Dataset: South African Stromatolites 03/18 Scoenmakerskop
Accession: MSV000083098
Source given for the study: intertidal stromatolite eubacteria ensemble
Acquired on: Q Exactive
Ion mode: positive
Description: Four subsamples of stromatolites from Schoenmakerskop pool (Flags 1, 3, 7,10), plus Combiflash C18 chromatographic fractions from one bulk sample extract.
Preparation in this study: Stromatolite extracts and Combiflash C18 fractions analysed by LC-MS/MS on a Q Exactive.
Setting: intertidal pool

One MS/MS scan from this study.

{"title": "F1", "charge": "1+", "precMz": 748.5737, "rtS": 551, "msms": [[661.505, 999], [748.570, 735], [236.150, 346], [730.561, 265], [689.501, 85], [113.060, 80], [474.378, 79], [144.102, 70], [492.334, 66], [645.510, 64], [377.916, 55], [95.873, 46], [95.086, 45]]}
Formula only (level 4): C44H77NO8, [M+H]+.
